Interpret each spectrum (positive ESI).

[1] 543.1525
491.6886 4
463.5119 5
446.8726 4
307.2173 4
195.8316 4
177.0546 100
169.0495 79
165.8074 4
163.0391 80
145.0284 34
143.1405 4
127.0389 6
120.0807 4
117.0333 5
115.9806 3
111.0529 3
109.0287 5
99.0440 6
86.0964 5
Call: The ion is C27H27O12+. Estimated probability 0.99. Observed at 3.6 min.
Fragment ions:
  177.0546: C10H9O3+
  169.0495: C8H9O4+
  163.0391: C9H7O3+
  145.0284: C9H5O2+
  127.0389: C6H7O3+
  117.0333: C8H5O+
  109.0287: C6H5O2+
  99.0440: C5H7O2+

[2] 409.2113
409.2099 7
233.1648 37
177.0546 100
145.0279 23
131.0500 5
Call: Ion C24H29N2O4+, likely [M+H]+ of C24H28N2O4; structure open. Class: Cinnamic acids and derivatives. Estimated probability 0.99. Observed at 3.9 min.
Fragment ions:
  409.2099: C24H29N2O4+ precursor
  233.1648: C14H21N2O+ (C10H8O3 lost)
  177.0546: C10H9O3+
  145.0279: C9H5O2+
  131.0500: C9H7O+
Chance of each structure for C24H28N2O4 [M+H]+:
  0.17 COc1cc(C=CC(=O)NCCCCCNC(=O)C=Cc2ccccc2)ccc1O (in silico)
  0.04 COc1cc(C=CC(=O)N(CCCCCN)C(=O)C=Cc2ccccc2)ccc1O (in silico)
  0.79 other

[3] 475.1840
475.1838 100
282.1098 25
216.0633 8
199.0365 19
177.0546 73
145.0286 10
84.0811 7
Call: No confident match or formula. Observed at 3.7 min.

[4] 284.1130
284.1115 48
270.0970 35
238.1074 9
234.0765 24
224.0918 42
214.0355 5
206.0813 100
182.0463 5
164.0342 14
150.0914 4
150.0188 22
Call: Ion C13H18NO6+, likely [M+H]+ of C13H17NO6; structure open. Estimated probability 0.99. Observed at 3.7 min.
Fragment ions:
  284.1115: C13H18NO6+ precursor
  270.0970: C12H16NO6+ (CH2 lost)
  238.1074: C12H16NO4+ (CH2O2 lost)
  234.0765: C12H12NO4+ (CH6O2 lost)
  224.0918: C11H14NO4+ (C2H4O2 lost)
  214.0355: C8H8NO6+ (C5H10 lost)
  206.0813: C11H12NO3+ (C2H6O3 lost)
  164.0342: C8H6NO3+ (C5H12O3 lost)
  150.0188: C7H4NO3+ (C6H14O3 lost)
Chance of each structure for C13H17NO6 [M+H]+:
  0.14 COC(=O)C1C(=O)C(=CNCC(=O)O)C(=O)CC1(C)C
  0.86 other

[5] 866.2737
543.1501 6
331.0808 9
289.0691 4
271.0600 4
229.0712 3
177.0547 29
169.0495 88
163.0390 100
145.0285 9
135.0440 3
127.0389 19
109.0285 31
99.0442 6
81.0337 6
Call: Ion C39H48NO21+, likely [M+NH4]+ of C39H44O21; structure open. Class: Carboxylic acids and derivatives. Estimated probability 0.99. Observed at 3.9 min.
Fragment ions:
  543.1501: C27H27O12+
  331.0808: C17H15O7+
  289.0691: C15H13O6+
  271.0600: C15H11O5+
  177.0547: C10H9O3+
  169.0495: C8H9O4+
  163.0390: C9H7O3+
  145.0285: C9H5O2+
  127.0389: C6H7O3+
  109.0285: C6H5O2+
  99.0442: C5H7O2+
  81.0337: C5H5O+
Chance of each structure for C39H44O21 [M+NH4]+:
  0.09 COc1cc(C=CC(=O)OC2C(O)C(COC(=O)C=Cc3ccc(O)c(O)c3)OC2(COC(C)=O)OC2OC(COC(C)=O)C(OC(C)=O)C(O)C2OC(C)=O)ccc1O (in silico)
  0.04 COc1cc(C=CC(=O)OCC2OC(COC(C)=O)(OC3OC(COC(C)=O)C(OC(C)=O)C(O)C3OC(C)=O)C(OC(=O)C=Cc3ccc(O)c(O)c3)C2O)ccc1O (in silico)
  0.87 other

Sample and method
Organism or sample type: Zea mays, Bacillus subtilis
Mass spectrometer: Q-Exactive
Preparation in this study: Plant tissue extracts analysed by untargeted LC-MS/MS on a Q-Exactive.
Time: time point T2
Material: seed
Project: Corn Time Laps II
